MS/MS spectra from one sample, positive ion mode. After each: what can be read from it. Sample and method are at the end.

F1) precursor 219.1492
- major [above 50% of base peak]: 219.1493 [precursor]
- moderate [10-50%]: 202.1226 [C13H16NO+ (loss of NH3)]
- minor [below 10%]: 82.9450 134.0962 [C9H12N+ (loss of C4H7NO)] 148.1117 [C10H14N+ (loss of C3H5NO)] 160.0756 [C10H10NO+ (loss of C3H9N)] 162.0914 [C10H12NO+ (loss of C3H7N)] 164.0945 174.1274 [C12H16N+ (loss of CH3NO)] 189.1025 [C11H13N2O+ (loss of C2H6)] 190.1097 191.1544 [C12H19N2+ (loss of CO)] 201.1035 201.1383 [C13H17N2+ (loss of H2O)]
ID: Likely formula C13H18N2O ([M+H]+, ion C13H19N2O+). Estimated probability 0.85. Retention time: 180 s.

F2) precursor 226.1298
- major [above 50% of base peak]: 162.0074 183.1115 [C7H13N5O+•] 198.1349 [C8H16N5O+ (loss of CO)] 226.1297 [precursor]
- moderate [10-50%]: 84.9597 143.9967 168.0880 [C6H10N5O+ (loss of C3H6O)] 208.1696
- minor [below 10%]: 102.9703 117.9796 120.9808 161.9698 178.1589 180.0179
ID: Likely formula C9H15N5O2 ([M+H]+, ion C9H16N5O2+). Estimated probability 0.94. Retention time: 184 s.

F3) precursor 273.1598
- major [above 50% of base peak]: 255.1494 [C16H19N2O+ (loss of H2O)] 273.1599 [precursor]
- moderate [10-50%]: 226.1102 [C14H14N2O+•] 240.1259 [C15H16N2O+•]
- minor [below 10%]: 225.1022 [C14H13N2O+ (loss of C2H8O)] 227.1178 [C14H15N2O+ (loss of C2H6O)]
ID: Likely formula C16H20N2O2 ([M+H]+, ion C16H21N2O2+). Estimated probability 0.96. Retention time: 189 s.

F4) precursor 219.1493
- major [above 50% of base peak]: 219.1493 [precursor]
- moderate [10-50%]: 120.0808 [C8H10N+ (loss of C5H9NO)]
- minor [below 10%]: 82.9449 91.0541 [C7H7+ (loss of C6H12N2O)] 148.1121 [C10H14N+ (loss of C3H5NO)] 160.1120 [C11H14N+ (loss of C2H5NO)] 174.1275 [C12H16N+ (loss of CH3NO)] 175.1226 [C11H15N2+ (loss of C2H4O)] 184.1046 190.1099 [C11H14N2O+•] 191.1542 [C12H19N2+ (loss of CO)] 201.1391 [C13H17N2+ (loss of H2O)] 202.1228 [C13H16NO+ (loss of NH3)] 203.9585
ID: Likely formula C13H18N2O ([M+H]+, ion C13H19N2O+). Estimated probability 0.75. Retention time: 190 s.

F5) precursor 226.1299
- major [above 50% of base peak]: 162.0075 183.1117 [C7H13N5O+•] 198.1351 [C8H16N5O+ (loss of CO)] 226.1298 [precursor]
- moderate [10-50%]: 84.9599 143.9969 161.9704 168.0882 [C6H10N5O+ (loss of C3H6O)] 208.1695
- minor [below 10%]: 102.9703 117.9798 120.9809 180.0178 211.1055
ID: Likely formula C9H15N5O2 ([M+H]+, ion C9H16N5O2+). Estimated probability 0.94. Retention time: 191 s.

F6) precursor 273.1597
- major [above 50% of base peak]: 255.1494 [C16H19N2O+ (loss of H2O)] 273.1599 [precursor]
- moderate [10-50%]: 226.1101 [C14H14N2O+•] 240.1259 [C15H16N2O+•]
- minor [below 10%]: 225.1017 227.1183 [C14H15N2O+ (loss of C2H6O)]
ID: Likely formula C16H20N2O2 ([M+H]+, ion C16H21N2O2+). Estimated probability 0.96. Retention time: 194 s.

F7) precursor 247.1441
- major [above 50% of base peak]: 247.1447 [precursor]
- moderate [10-50%]: 219.1494 [C13H19N2O+ (loss of CO)]
- minor [below 10%]: 95.0491 [C6H7O+ (loss of C8H12N2O)] 124.0870 136.0758 [C8H10NO+ (loss of C6H9NO)] 184.1119 [C13H14N+ (loss of CH5NO2)] 188.1438 [C13H18N+ (loss of CHNO2)] 191.0814 [C10H11N2O2+ (loss of C4H8)] 200.9668 202.1229 [C13H16NO+ (loss of CH3NO)] 203.1550 [C13H19N2+ (loss of CO2)] 211.1226 [C14H15N2+ (loss of 2 H2O)] 229.1339 [C14H17N2O+ (loss of H2O)] 230.1176 [C14H16NO2+ (loss of NH3)]
ID: Composition C14H19N2O2+; not identified further. Estimated probability 0.99. Retention time: 198 s.

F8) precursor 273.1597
- major [above 50% of base peak]: 255.1494 [C16H19N2O+ (loss of H2O)] 273.1601 [precursor]
- moderate [10-50%]: 226.1102 [C14H14N2O+•] 240.1259 [C15H16N2O+•]
- minor [below 10%]: 104.0260 225.1017 227.1179 [C14H15N2O+ (loss of C2H6O)]
ID: Likely formula C16H20N2O2 ([M+H]+, ion C16H21N2O2+). Estimated probability 0.96. Retention time: 200 s.

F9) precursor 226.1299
- major [above 50% of base peak]: 183.1115 [C7H13N5O+•] 198.1350 [C8H16N5O+ (loss of CO)] 226.1294 [precursor]
- moderate [10-50%]: 84.9598 162.0074 168.0880 [C6H10N5O+ (loss of C3H6O)]
- minor [below 10%]: 102.9704 143.9969 166.1087 180.0179
ID: Likely formula C9H15N5O2 ([M+H]+, ion C9H16N5O2+). Estimated probability 0.94. Retention time: 208 s.

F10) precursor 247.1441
- major [above 50% of base peak]: 247.1445 [precursor]
- minor [below 10%]: 124.0870 142.1226 [C8H16NO+ (loss of C6H3NO)] 143.1261 182.9554 191.1194 202.1226 [C13H16NO+ (loss of CH3NO)] 203.1545 [C13H19N2+ (loss of CO2)] 205.0972 [C11H13N2O2+ (loss of C3H6)] 215.1180 [C13H15N2O+ (loss of CH4O)] 219.1493 [C13H19N2O+ (loss of CO)] 229.0981 229.1340 [C14H17N2O+ (loss of H2O)] 232.1207 [C13H16N2O2+•]
ID: Composition C14H19N2O2+; not identified further. Estimated probability 0.98. Retention time: 211 s.

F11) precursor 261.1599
- major [above 50% of base peak]: 261.1599 [precursor]
- moderate [10-50%]: 225.1391 [C15H17N2+ (loss of 2 H2O)] 243.1495 [C15H19N2O+ (loss of H2O)]
- minor [below 10%]: 138.8268 189.1019 [C11H13N2O+ (loss of C4H8O)] 196.0998 [C13H12N2+•] 210.1152 213.1389 [C14H17N2+ (loss of CH4O2)] 217.1349 229.1328 [C14H17N2O+ (loss of CH4O)] 231.1492 [C14H19N2O+ (loss of CH2O)] 237.9074 243.1152 243.1213
ID: Likely formula C15H20N2O2 ([M+H]+, ion C15H21N2O2+). Estimated probability 0.73. Retention time: 218 s.

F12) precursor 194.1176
- major [above 50% of base peak]: 194.1176 [precursor]
- moderate [10-50%]: 135.0441 [C8H7O2+ (loss of C3H9N)] 176.1069 [C11H14NO+ (loss of H2O)]
- minor [below 10%]: 107.0489 [C7H7O+ (loss of C4H9NO)] 111.9682 129.9789 130.0170 138.0913 [C8H12NO+ (loss of C3H4O)] 141.1044 141.9703 142.9777 170.9580 170.9733 171.1146
ID: Likely formula C11H15NO2 ([M+H]+, ion C11H16NO2+). Estimated probability 0.96. Retention time: 229 s.
Possible structures for C11H15NO2 [M+H]+ (probability): 2-phenyl-2-(propylamino)acetic acid, CCCNC(C(=O)O)c1ccccc1 (18%) | none of these (82%)

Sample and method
Source given for the study: environmental samples
MS platform: Q Exactive
Setting: oxycline
Material: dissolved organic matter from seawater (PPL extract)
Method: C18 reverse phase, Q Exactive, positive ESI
Extract: solid phase extraction (PPL), methanol
Data set: Lab ETNP 2017 and 2018
